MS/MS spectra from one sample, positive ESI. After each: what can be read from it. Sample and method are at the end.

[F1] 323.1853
95.0860 / 118 <C7H11+> | 105.0703 / 110 <C8H9+>
107.0860 / 107 <C8H11+> | 119.0859 / 183 <C9H11+>
121.1016 / 98 <C9H13+> | 133.1014 / 99 <C10H13+>
145.1011 / 87 <C11H13+> | 147.0805 / 107 <C10H11O+>
147.1170 / 86 <C11H15+> | 151.0756 / 199 <C9H11O2+>
157.1015 / 90 <C12H13+> | 161.0599 / 197 <C10H9O2+>
161.0962 / 115 <C11H13O+> | 171.1169 / 129 <C13H15+>
175.1124 / 90 <C12H15O+> | 179.1062 / 107
185.1328 / 96 <C14H17+> | 189.0912 / 102 <C12H13O2+>
193.0861 / 364 <C11H13O3+> | 207.1015 / 108 <C12H15O3+>
231.1383 / 211 <C15H19O2+> | 239.1269 / 112
245.1541 / 205 <C16H21O2+> | 249.1487 / 879 <C15H21O3+>
263.1657 / 108 <C16H23O3+> | 291.1607 / 439 <C17H23O4+>
305.1758 / 357 <C18H25O4+> | 323.1867 / 999 <C18H27O5+ (precursor)>
-> Ion formula C18H27O5+; adduct and structure open. Observed at 10.1 min.

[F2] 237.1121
81.0704 / 475 <C6H9+> | 93.0705 / 611 <C7H9+>
95.0859 / 493 <C7H11+> | 107.0859 / 769 <C8H11+>
109.1015 / 493 <C8H13+> | 111.0443 / 322 <C6H7O2+>
119.0856 / 372 <C9H11+> | 121.1014 / 842 <C9H13+>
123.1169 / 404 <C9H15+> | 135.0806 / 350 <C9H11O+>
135.1168 / 671 <C10H15+> | 145.1012 / 535 <C11H13+>
149.0962 / 499 <C10H13O+> | 149.1328 / 338 <C11H17+>
159.1172 / 712 <C12H15+> | 163.1118 / 999 <C11H15O+>
163.1482 / 379 | 173.1322 / 372
177.0909 / 515 <C11H13O2+> | 177.1273 / 709
177.1637 / 353 | 191.1429 / 420
191.1795 / 371 | 201.1274 / 404
205.1224 / 498 | 209.1161 / 758
219.1388 / 311 | 219.1739 / 558
-> Ion formula C13H17O4+; adduct and structure open. Observed at 10.1 min.

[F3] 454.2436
95.0859 / 100 <C7H11+> | 107.0860 / 103 <C8H11+>
109.0654 / 110 <C7H9O+> | 109.1015 / 102 <C8H13+>
119.0858 / 110 <C9H11+> | 121.1016 / 103 <C9H13+>
133.1013 / 94 <C10H13+> | 145.1013 / 93 <C11H13+>
159.1165 / 96 <C12H15+> | 171.1166 / 101 <C13H15+>
199.1692 / 999 <C12H23O2+> | 211.1126 / 99 <C15H15O+>
239.1424 / 92 | 253.1236 / 116
257.1536 / 123 <C17H21O2+> | 267.1375 / 94
271.1333 / 95 | 285.1485 / 142
313.1429 / 133 | 327.1581 / 113
327.1960 / 99 <C21H27O3+> | 345.1699 / 179 <C20H25O5+>
359.2249 / 105 | 373.1638 / 155
377.1951 / 117 | 387.2164 / 93
391.2516 / 126 | 405.1855 / 168
-> Ion C23H36NO8+, likely [M+NH4]+ of C23H32O8; structure open. Observed at 10.1 min.

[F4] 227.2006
79.0549 / 94 <C6H7+> | 81.0705 / 359 <C6H9+>
83.0861 / 134 <C6H11+> | 85.0654 / 154 <C5H9O+>
93.0704 / 192 <C7H9+> | 95.0861 / 583 <C7H11+>
97.1018 / 94 <C7H13+> | 99.0810 / 34 <C6H11O+>
107.0860 / 198 <C8H11+> | 109.1016 / 481 <C8H13+>
111.1172 / 28 <C8H15+> | 113.0965 / 70 <C7H13O+>
121.1015 / 190 <C9H13+> | 123.1171 / 91 <C9H15+>
127.1120 / 38 <C8H15O+> | 135.1170 / 308
145.1013 / 47 | 149.1326 / 138 <C11H17+>
151.1484 / 36 <C11H19+> | 157.1010 / 36
159.0805 / 47 | 171.0802 / 29
185.0960 / 38 | 191.1796 / 175 <C14H23+>
199.1115 / 27 | 209.1331 / 41
209.1896 / 36 | 227.2006 / 999 <C14H27O2+ (precursor)>
-> Ion formula C14H27O2+; adduct and structure open. Observed at 10.1 min.

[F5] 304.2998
91.0548 / 451 <C7H7+> | 212.2373 / 271 <C14H30N+>
286.2465 / 10 | 304.2999 / 999 <C21H38N+ (precursor)>
-> Benzododecinium, CCCCCCCCCCCC[N+](C)(C)Cc1ccccc1 or a close isomer (C21H38N, [M]+). Class: Benzene and substituted derivatives. Observed at 10.1 min.
Ranked candidates for C21H38N [M]+: Benzododecinium, CCCCCCCCCCCC[N+](C)(C)Cc1ccccc1 0.97 | none of these 0.03

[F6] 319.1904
93.0705 / 187 <C7H9+> | 95.0861 / 202 <C7H11+>
105.0704 / 189 <C8H9+> | 107.0860 / 255 <C8H11+>
119.0858 / 219 <C9H11+> | 133.1014 / 210 <C10H13+>
145.1014 / 227 <C11H13+> | 157.1012 / 225 <C12H13+>
159.1169 / 236 <C12H15+> | 171.1172 / 279 <C13H15+>
173.1327 / 201 <C13H17+> | 185.0967 / 201 <C13H13O+>
185.1328 / 188 <C14H17+> | 199.1120 / 216 <C14H15O+>
199.1482 / 304 <C15H19+> | 213.1637 / 183 <C16H21+>
227.1071 / 245 | 227.1433 / 240 <C16H19O+>
241.1593 / 258 <C17H21O+> | 245.1171 / 223
245.1537 / 292 <C16H21O2+> | 259.1331 / 370 <C16H19O3+>
259.1695 / 410 <C17H23O2+> | 269.1539 / 191 <C18H21O2+>
287.1290 / 233 | 287.1644 / 999 <C18H23O3+>
301.1807 / 205 <C19H25O3+> | 319.1906 / 593 <C19H27O4+ (precursor)>
-> Ion formula C19H27O4+; adduct and structure open. Observed at 10.1 min.

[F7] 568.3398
81.0706 / 55 <C6H9+> | 86.0971 / 193 <C5H12N+>
93.0703 / 67 <C7H9+> | 95.0497 / 65 <C6H7O+>
95.0861 / 65 <C7H11+> | 101.0603 / 47 <C5H9O2+>
104.1074 / 686 <C5H14NO+> | 107.0857 / 70 <C8H11+>
109.0655 / 65 <C7H9O+> | 109.1017 / 51 <C8H13+>
119.0860 / 81 <C9H11+> | 121.1015 / 56 <C9H13+>
124.9999 / 66 <C2H6O4P+> | 133.1014 / 58 <C10H13+>
145.1017 / 46 <C11H13+> | 147.0805 / 61 <C10H11O+>
147.1170 / 46 <C11H15+> | 149.0961 / 50 <C10H13O+>
153.0912 / 52 <C9H13O2+> | 157.1017 / 51 <C12H13+>
159.1174 / 56 <C12H15+> | 161.0964 / 65 <C11H13O+>
171.1172 / 58 <C13H15+> | 184.0735 / 999 <C5H15NO4P+>
187.1124 / 46 <C13H15O+> | 203.1063 / 50
550.3295 / 65 <C30H49NO6P+> | 568.3464 / 95 <C30H51NO7P+ (precursor)>
-> Lipid: LPC 22:6 (C30H50NO7P, [M+H]+). Observed at 10.0 min.

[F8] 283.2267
81.0705 / 567 <C6H9+> | 93.0705 / 401 <C7H9+>
95.0860 / 967 <C7H11+> | 97.0653 / 275 <C6H9O+>
107.0858 / 500 <C8H11+> | 109.1016 / 999 <C8H13+>
119.0857 / 423 <C9H11+> | 121.0650 / 265 <C8H9O+>
121.1015 / 700 <C9H13+> | 123.1171 / 608 <C9H15+>
135.1170 / 441 <C10H15+> | 145.1012 / 306 <C11H13+>
159.1169 / 276 | 163.1481 / 490 <C12H19+>
181.1588 / 504 <C12H21O+> | 187.1488 / 266 <C14H19+>
195.1176 / 307 | 205.1595 / 287 <C14H21O+>
209.1332 / 256 | 209.1544 / 268 <C13H21O2+>
223.1128 / 757 | 223.1489 / 470
233.1542 / 305 | 251.1070 / 370
251.1650 / 396 | 265.1581 / 264
265.2164 / 915 <C17H29O2+> | 269.1758 / 369
-> Ion formula C17H31O3+; adduct and structure open. Observed at 10.2 min.

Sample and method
Source given for the study: environmental samples
Instrument: Q Exactive
Preparation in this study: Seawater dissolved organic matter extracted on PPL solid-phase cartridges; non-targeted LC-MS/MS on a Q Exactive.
Extract: PPL solid-phase extraction
Material: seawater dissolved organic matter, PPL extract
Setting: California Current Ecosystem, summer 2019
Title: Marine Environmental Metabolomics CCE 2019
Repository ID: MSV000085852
